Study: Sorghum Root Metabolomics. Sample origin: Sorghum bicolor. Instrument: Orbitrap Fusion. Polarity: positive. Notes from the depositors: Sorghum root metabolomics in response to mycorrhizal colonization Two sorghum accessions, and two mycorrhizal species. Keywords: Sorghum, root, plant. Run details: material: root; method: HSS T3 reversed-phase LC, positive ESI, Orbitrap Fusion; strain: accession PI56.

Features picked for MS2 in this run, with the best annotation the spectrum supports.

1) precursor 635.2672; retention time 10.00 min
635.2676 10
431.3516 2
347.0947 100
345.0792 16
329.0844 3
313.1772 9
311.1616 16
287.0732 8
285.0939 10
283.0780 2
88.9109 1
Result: C30H44NaO13+; most likely C30H44O13 as [M+Na]+. No structure assigned.
Peaks:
  635.2676 precursor
  347.0947 C12H20NaO10+
  313.1772 C18H26NaO3+
  311.1616 C18H24NaO3+
  287.0732 C10H16NaO8+
  285.0939 C11H18NaO7+

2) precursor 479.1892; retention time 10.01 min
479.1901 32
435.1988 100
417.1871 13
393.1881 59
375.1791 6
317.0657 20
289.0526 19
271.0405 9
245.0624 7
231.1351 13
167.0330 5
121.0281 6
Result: C22H32NaO10+; most likely C22H32O10 as [M+Na]+. No structure assigned.
Peaks:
  479.1901 precursor
  435.1988 C21H32NaO8+ (loss of CO2)
  417.1871 C21H30NaO7+ (loss of CH2O3)
  393.1881 C19H30NaO7+ (loss of C3H2O3)
  375.1791 C21H27O6+
  289.0526 C9H14NaO9+
  245.0624 C8H14NaO7+
  231.1351 C13H20NaO2+
  167.0330 C8H7O4+
  121.0281 C7H5O2+
Possible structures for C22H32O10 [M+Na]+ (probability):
  CC1=CC(=O)CC(C)(C)C1C=CC(C)OC1OC(COC(=O)CC(=O)O)C(O)C(O)C1O (in silico), p=16%
  none of these, p=84%

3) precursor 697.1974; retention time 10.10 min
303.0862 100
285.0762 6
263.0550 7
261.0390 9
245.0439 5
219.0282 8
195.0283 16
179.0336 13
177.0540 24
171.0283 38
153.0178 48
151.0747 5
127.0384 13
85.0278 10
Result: Ion formula C31H37O18+; adduct and structure open. Class: Flavonoids.
Peaks:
  303.0862 C16H15O6+
  263.0550 C13H11O6+
  261.0390 C13H9O6+
  245.0439 C13H9O5+
  219.0282 C11H7O5+
  195.0283 C9H7O5+
  179.0336 C9H7O4+
  177.0540 C10H9O3+
  171.0283 C7H7O5+
  153.0178 C7H5O4+
  151.0747 C9H11O2+
  127.0384 C6H7O3+
  85.0278 C4H5O2+

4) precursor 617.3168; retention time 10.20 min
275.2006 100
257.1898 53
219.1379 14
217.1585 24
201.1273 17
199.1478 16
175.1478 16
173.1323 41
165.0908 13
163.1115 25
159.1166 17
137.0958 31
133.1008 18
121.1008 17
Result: Ion formula C30H49O13+; adduct and structure open.
Peaks:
  275.2006 C18H27O2+
  257.1898 C18H25O+
  219.1379 C14H19O2+
  217.1585 C15H21O+
  201.1273 C14H17O+
  199.1478 C15H19+
  175.1478 C13H19+
  173.1323 C13H17+
  165.0908 C10H13O2+
  163.1115 C11H15O+
  159.1166 C12H15+
  137.0958 C9H13O+
  133.1008 C10H13+
  121.1008 C9H13+

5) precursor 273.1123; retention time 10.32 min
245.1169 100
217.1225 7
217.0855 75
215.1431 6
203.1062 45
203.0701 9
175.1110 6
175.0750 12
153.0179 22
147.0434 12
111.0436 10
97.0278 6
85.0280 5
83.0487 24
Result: Ion formula C16H17O4+; adduct and structure open.
Peaks:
  245.1169 C15H17O3+ (loss of CO)
  217.1225 C14H17O2+ (loss of C2O2)
  217.0855 C13H13O3+ (loss of C3H4O)
  203.1062 C13H15O2+ (loss of C3H2O2)
  203.0701 C12H11O3+ (loss of C4H6O)
  175.1110 C12H15O+ (loss of C4H2O3)
  175.0750 C11H11O2+ (loss of C5H6O2)
  153.0179 C7H5O4+
  147.0434 C9H7O2+
  111.0436 C6H7O2+
  97.0278 C5H5O2+
  85.0280 C4H5O2+
  83.0487 C5H7O+

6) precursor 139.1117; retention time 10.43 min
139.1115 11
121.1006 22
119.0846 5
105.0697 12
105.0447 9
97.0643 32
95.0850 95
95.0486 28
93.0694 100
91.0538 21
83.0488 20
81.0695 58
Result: Ion formula C9H15O+; adduct and structure open.
Peaks:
  139.1115 precursor
  121.1006 C9H13+ (loss of H2O)
  105.0697 C8H9+ (loss of CH6O)
  97.0643 C6H9O+ (loss of C3H6)
  95.0850 C7H11+ (loss of C2H4O)
  95.0486 C6H7O+ (loss of C3H8)
  93.0694 C7H9+ (loss of C2H6O)
  91.0538 C7H7+ (loss of C2H8O)
  83.0488 C5H7O+ (loss of C4H8)
  81.0695 C6H9+ (loss of C3H6O)

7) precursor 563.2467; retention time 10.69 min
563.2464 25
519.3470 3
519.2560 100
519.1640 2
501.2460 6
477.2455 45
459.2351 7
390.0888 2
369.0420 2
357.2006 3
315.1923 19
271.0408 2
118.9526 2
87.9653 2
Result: C27H40NaO11+; most likely C27H40O11 as [M+Na]+. No structure assigned.
Peaks:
  563.2464 precursor
  519.2560 C26H40NaO9+ (loss of CO2)
  477.2455 C24H38NaO8+ (loss of C3H2O3)
  315.1923 C18H28NaO3+

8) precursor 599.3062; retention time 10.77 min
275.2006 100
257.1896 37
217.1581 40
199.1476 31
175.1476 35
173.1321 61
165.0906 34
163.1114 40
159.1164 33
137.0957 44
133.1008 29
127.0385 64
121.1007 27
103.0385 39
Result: Ion formula C30H47O12+; adduct and structure open.
Peaks:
  275.2006 C18H27O2+
  257.1896 C18H25O+
  217.1581 C15H21O+
  199.1476 C15H19+
  175.1476 C13H19+
  173.1321 C13H17+
  165.0906 C10H13O2+
  163.1114 C11H15O+
  159.1164 C12H15+
  137.0957 C9H13O+
  133.1008 C10H13+
  127.0385 C6H7O3+
  121.1007 C9H13+
  103.0385 C4H7O3+

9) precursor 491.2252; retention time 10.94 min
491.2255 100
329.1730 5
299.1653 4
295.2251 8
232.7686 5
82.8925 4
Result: Ion formula C24H36NaO9+; adduct and structure open. This ion alone may not settle the call.
Peaks:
  491.2255 precursor
  329.1730 C20H25O4+
  295.2251 C18H31O3+

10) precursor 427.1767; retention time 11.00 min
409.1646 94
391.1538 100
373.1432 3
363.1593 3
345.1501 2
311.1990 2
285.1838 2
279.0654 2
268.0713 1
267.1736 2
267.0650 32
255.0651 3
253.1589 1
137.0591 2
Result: Level 4: C25H22N4O3 | [M+H]+.
Peaks:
  409.1646 C25H21N4O2+ (loss of H2O)
  391.1538 C25H19N4O+ (loss of 2 H2O)

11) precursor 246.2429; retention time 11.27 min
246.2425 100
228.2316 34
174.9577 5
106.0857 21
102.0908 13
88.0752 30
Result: Ion formula C14H32NO2+; adduct and structure open.
Peaks:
  246.2425 precursor
  228.2316 C14H30NO+ (loss of H2O)

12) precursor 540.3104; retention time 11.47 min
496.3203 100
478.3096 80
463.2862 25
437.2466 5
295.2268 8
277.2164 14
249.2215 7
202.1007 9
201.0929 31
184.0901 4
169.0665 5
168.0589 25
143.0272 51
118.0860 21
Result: No confident match or formula.

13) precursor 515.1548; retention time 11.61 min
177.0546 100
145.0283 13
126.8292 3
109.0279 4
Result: Ion formula C26H27O11+; adduct and structure open.
Peaks:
  177.0546 C10H9O3+
  145.0283 C9H5O2+
  109.0279 C6H5O2+

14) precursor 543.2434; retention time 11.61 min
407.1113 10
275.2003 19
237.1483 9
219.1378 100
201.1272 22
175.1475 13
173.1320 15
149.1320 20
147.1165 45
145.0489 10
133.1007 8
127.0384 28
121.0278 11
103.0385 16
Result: Ion formula C26H39O12+; adduct and structure open.
Peaks:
  275.2003 C18H27O2+
  237.1483 C14H21O3+
  219.1378 C14H19O2+
  201.1272 C14H17O+
  175.1475 C13H19+
  173.1320 C13H17+
  149.1320 C11H17+
  147.1165 C11H15+
  145.0489 C6H9O4+
  133.1007 C10H13+
  127.0384 C6H7O3+
  121.0278 C7H5O2+
  103.0385 C4H7O3+

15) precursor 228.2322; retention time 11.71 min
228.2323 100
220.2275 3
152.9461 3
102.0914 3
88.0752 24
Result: [M+H]+ of C14H29NO: Tetradecanamide, CCCCCCCCCCCCCC(N)=O, or an isomer much like it.
Peaks:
  228.2323 precursor
  102.0914 C5H12NO+
  88.0752 C4H10NO+
Possible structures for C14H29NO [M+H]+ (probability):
  Tetradecanamide, CCCCCCCCCCCCCC(N)=O, p=93%
  none of these, p=7%

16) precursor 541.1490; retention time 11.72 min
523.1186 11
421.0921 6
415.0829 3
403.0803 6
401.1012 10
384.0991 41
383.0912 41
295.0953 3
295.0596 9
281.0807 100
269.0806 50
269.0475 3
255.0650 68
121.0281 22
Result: Unknown.

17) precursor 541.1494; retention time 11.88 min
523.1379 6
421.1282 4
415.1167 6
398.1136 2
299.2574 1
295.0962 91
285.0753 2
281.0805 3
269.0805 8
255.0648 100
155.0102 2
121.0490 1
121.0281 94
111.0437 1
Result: Ion C31H25O9+; neutral C31H24O9, RDBE 20; structure open.
Peaks:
  523.1379 C31H23O8+ (loss of H2O)
  415.1167 C25H19O6+
  295.0962 C18H15O4+
  269.0805 C16H13O4+
  255.0648 C15H11O4+
  121.0281 C7H5O2+

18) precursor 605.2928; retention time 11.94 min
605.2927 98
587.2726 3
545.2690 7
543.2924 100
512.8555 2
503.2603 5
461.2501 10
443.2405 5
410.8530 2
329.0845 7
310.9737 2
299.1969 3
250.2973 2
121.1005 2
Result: C30H46NaO11+; most likely C30H46O11 as [M+Na]+. No structure assigned.
Peaks:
  605.2927 precursor
  545.2690 C28H42NaO9+ (loss of C2H4O2)
  543.2924 C29H44NaO8+ (loss of CH2O3)
  503.2603 C26H40NaO8+
  461.2501 C24H38NaO7+
  443.2405 C26H35O6+

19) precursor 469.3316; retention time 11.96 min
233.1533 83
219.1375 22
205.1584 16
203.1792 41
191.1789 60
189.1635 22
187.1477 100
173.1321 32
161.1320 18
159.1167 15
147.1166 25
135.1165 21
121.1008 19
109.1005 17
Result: Level 3: related to the [M+H-H2O]+ ion of 3-O-acetyl-11-hydroxy-beta-boswellic acid, CC(=O)OC1CCC2(C)C(CCC3(C)C2C(O)C=C2C4C(C)C(C)CCC4(C)CCC23C)C1(C)C(=O)O, with -C2H4 (-28.0313 Da). That gives C30H45O4+. The scaffold is a hypothesis.
Peaks:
  233.1533 C15H21O2+
  219.1375 C14H19O2+
  203.1792 C15H23+
  191.1789 C14H23+
  189.1635 C14H21+
  187.1477 C14H19+
  173.1321 C13H17+
  161.1320 C12H17+
  159.1167 C12H15+
  147.1166 C11H15+
  135.1165 C10H15+
  121.1008 C9H13+
  109.1005 C8H13+

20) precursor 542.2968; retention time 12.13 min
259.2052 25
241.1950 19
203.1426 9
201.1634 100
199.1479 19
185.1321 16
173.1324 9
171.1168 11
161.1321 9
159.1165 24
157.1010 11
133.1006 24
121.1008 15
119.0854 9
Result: C27H44NO10+; most likely C27H40O10 as [M+NH4]+. No structure assigned.
Peaks:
  259.2052 C18H27O+
  241.1950 C18H25+
  203.1426 C14H19O+
  201.1634 C15H21+
  199.1479 C15H19+
  185.1321 C14H17+
  173.1324 C13H17+
  171.1168 C13H15+
  161.1321 C12H17+
  159.1165 C12H15+
  157.1010 C12H13+
  133.1006 C10H13+
  121.1008 C9H13+
  119.0854 C9H11+

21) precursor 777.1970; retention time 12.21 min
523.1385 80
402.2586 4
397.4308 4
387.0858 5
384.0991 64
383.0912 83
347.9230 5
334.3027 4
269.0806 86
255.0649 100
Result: Unassigned.

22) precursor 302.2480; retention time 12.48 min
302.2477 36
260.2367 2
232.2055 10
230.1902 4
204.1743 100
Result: Ion formula C20H32NO+; adduct and structure open.
Peaks:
  302.2477 precursor
  232.2055 C16H26N+ (loss of C4H6O)
  204.1743 C14H22N+ (loss of C6H10O)

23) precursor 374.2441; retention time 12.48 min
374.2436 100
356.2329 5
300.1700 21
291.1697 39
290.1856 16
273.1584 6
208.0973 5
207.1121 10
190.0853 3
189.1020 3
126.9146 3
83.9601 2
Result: Ion formula C21H32N3O3+; adduct and structure open.
Peaks:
  374.2436 precursor
  356.2329 C21H30N3O2+ (loss of H2O)
  300.1700 C17H22N3O2+ (loss of C4H10O)
  291.1697 C16H23N2O3+ (loss of C5H9N)
  290.1856 C16H24N3O2+ (loss of C5H8O)
  273.1584 C16H21N2O2+
  207.1121 C11H15N2O2+
  190.0853 C11H12NO2+
  189.1020 C11H13N2O+

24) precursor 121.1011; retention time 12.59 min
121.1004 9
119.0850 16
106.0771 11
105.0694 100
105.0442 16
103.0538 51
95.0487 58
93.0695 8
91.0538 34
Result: Ion formula C9H13+; adduct and structure open.
Peaks:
  121.1004 precursor
  106.0771 C8H10+•
  105.0694 C8H9+ (loss of CH4)
  93.0695 C7H9+ (loss of C2H4)
  91.0538 C7H7+ (loss of C2H6)

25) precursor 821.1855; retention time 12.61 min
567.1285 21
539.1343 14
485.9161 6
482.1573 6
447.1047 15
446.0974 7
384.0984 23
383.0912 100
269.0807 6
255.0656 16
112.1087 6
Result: No confident match or formula.

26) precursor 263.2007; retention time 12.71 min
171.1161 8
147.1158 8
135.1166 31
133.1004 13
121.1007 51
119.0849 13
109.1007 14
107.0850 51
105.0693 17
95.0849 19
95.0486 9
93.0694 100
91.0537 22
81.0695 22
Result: Ion formula C17H27O2+; adduct and structure open.
Peaks:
  147.1158 C11H15+
  135.1166 C10H15+
  133.1004 C10H13+
  121.1007 C9H13+
  119.0849 C9H11+
  109.1007 C8H13+
  107.0850 C8H11+
  105.0693 C8H9+
  95.0849 C7H11+
  95.0486 C6H7O+
  93.0694 C7H9+
  91.0537 C7H7+
  81.0695 C6H9+

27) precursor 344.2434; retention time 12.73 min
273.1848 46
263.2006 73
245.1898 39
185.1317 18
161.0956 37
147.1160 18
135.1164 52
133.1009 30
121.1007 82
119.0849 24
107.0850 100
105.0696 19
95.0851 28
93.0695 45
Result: C18H34NO5+; most likely C18H30O5 as [M+NH4]+. No structure assigned.
Peaks:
  273.1848 C18H25O2+ (loss of H9NO3)
  263.2006 C17H27O2+ (loss of CH7NO3)
  245.1898 C17H25O+ (loss of CH9NO4)
  185.1317 C14H17+
  161.0956 C11H13O+
  147.1160 C11H15+
  135.1164 C10H15+
  133.1009 C10H13+
  121.1007 C9H13+
  119.0849 C9H11+
  107.0850 C8H11+
  105.0696 C8H9+
  95.0851 C7H11+
  93.0695 C7H9+

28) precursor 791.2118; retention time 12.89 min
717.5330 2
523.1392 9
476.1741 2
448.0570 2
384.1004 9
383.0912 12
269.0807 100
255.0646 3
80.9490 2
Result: Not annotated.

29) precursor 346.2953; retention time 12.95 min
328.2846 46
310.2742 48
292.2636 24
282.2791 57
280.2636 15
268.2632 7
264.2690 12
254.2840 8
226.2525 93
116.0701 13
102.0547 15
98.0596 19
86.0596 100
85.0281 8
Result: C19H40NO4+; most likely C19H39NO4 as [M+H]+. No structure assigned.
Peaks:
  282.2791 C18H36NO+ (loss of CH2O2 + H2O)
  268.2632 C17H34NO+ (loss of C2H6O3)
  254.2840 C17H36N+ (loss of C2H4O4)
  226.2525 C15H32N+
  116.0701 C5H10NO2+
  102.0547 C4H8NO2+
  98.0596 C5H8NO+
  86.0596 C4H8NO+
  85.0281 C4H5O2+
Possible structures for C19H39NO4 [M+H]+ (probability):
  CCCCCCCCCCCCCC(O)C1NC(CO)C(O)C1O, p=41%
  2-(hydroxymethyl)-1-tridecylpiperidine-3,4,5-triol, CCCCCCCCCCCCCN1CC(O)C(O)C(O)C1CO, p=5%
  batzellaside C, CCCCCCCCCCCC(O)CC1CC(O)C(O)C(CO)N1, p=4%
  CCCCCCCCCCCCC(O)C1C(O)C(O)C(CO)N1C (in silico), p=3%
  none of these, p=47%

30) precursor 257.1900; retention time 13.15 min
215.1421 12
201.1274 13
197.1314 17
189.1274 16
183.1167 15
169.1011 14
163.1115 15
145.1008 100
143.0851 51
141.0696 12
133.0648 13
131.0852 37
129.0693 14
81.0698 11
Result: Ion formula C18H25O+; adduct and structure open.
Peaks:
  215.1421 C15H19O+ (loss of C3H6)
  201.1274 C14H17O+ (loss of C4H8)
  197.1314 C15H17+ (loss of C3H8O)
  189.1274 C13H17O+ (loss of C5H8)
  183.1167 C14H15+ (loss of C4H10O)
  169.1011 C13H13+ (loss of C5H12O)
  163.1115 C11H15O+ (loss of C7H10)
  145.1008 C11H13+
  143.0851 C11H11+
  141.0696 C11H9+
  133.0648 C9H9O+
  131.0852 C10H11+
  129.0693 C10H9+
  81.0698 C6H9+

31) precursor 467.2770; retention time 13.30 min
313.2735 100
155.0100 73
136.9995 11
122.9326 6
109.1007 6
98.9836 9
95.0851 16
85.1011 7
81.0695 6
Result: Ion formula C22H44O8P+; adduct and structure open.
Peaks:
  313.2735 C19H37O3+
  155.0100 C3H8O5P+
  136.9995 C3H6O4P+
  109.1007 C8H13+
  98.9836 H4O4P+
  95.0851 C7H11+
  85.1011 C6H13+
  81.0695 C6H9+

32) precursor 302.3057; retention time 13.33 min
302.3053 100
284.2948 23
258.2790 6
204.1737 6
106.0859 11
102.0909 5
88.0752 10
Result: Ion formula C18H40NO2+; adduct and structure open.
Peaks:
  302.3053 precursor
  284.2948 C18H38NO+ (loss of H2O)
  258.2790 C16H36NO+ (loss of C2H4O)

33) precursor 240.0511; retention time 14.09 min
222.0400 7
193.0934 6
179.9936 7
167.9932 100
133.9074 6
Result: C11H14NOS2+; most likely C11H13NOS2 as [M+H]+. No structure assigned.
Peaks:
  222.0400 C11H12NS2+ (loss of H2O)
  179.9936 C8H6NS2+ (loss of C3H8O)
  167.9932 C7H6NS2+ (loss of C4H8O)
